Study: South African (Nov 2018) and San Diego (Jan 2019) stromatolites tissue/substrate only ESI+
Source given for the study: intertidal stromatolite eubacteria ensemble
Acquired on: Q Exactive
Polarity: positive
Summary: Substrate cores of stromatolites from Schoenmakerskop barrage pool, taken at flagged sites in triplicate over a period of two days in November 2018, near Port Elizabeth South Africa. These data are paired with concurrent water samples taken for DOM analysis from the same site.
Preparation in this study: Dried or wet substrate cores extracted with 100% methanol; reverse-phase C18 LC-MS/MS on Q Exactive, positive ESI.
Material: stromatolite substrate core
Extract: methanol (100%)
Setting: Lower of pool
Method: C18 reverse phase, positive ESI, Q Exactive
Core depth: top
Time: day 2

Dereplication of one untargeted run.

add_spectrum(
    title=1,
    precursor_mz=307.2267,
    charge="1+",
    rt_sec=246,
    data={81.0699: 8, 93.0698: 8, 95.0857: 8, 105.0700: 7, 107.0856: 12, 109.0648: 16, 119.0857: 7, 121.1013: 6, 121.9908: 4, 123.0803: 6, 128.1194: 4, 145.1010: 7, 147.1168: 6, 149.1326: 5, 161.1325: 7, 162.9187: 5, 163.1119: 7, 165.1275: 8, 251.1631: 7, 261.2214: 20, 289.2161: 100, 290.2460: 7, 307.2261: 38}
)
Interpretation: Peaks explained: 289.2161 C19H29O2+, 261.2214 C18H29O+, 109.0648 C7H9O+. Composition C19H31O3+; not identified further. (p = 1.00)

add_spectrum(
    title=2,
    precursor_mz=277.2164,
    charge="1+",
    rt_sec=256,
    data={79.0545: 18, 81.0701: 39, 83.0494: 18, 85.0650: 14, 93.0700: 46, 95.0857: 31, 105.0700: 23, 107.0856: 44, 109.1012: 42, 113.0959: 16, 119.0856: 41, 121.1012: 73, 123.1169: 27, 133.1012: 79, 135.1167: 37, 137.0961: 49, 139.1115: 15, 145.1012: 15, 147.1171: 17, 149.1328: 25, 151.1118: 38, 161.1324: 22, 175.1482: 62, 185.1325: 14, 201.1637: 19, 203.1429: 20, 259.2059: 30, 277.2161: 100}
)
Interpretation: Fragments: 175.1482 C13H19+, 133.1012 C10H13+, 121.1012 C9H13+. Composition C18H29O2+; not identified further. (p = 1.00)

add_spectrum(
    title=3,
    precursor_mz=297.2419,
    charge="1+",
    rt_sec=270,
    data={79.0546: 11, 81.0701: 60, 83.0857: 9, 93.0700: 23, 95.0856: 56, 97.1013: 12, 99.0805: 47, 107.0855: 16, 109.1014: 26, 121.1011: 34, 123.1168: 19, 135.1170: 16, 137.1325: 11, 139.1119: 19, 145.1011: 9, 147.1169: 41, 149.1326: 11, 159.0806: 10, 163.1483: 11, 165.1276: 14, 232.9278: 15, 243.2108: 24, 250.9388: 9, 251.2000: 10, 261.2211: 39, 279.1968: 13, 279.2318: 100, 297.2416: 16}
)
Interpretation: Main product ions: 279.2318 C18H31O2+, 81.0701 C6H9+. Composition C18H33O3+; not identified further. (p = 1.00)

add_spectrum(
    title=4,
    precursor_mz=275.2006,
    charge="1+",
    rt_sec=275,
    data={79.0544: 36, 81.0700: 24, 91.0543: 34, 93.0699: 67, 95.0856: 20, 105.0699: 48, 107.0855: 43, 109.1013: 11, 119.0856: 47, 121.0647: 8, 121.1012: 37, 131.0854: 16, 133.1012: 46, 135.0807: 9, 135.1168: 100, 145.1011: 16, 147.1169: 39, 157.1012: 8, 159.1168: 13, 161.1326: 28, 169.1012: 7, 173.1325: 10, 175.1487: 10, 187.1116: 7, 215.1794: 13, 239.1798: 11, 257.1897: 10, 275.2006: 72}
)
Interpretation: Fragment formulas: 135.1168 C10H15+, 105.0699 C8H9+, 93.0699 C7H9+. Composition C18H27O2+; not identified further. Class: Fatty Acyls. (p = 1.00)

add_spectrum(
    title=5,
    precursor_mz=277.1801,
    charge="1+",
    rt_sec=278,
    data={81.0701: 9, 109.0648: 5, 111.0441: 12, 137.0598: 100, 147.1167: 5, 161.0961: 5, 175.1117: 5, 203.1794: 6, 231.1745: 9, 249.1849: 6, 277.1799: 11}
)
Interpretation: Fragments: 249.1849 C16H25O2+, 231.1745 C16H23O+, 203.1794 C15H23+, 137.0598 C8H9O2+, 111.0441 C6H7O2+, 81.0701 C6H9+. Composition C17H25O3+; not identified further. (p = 1.00)
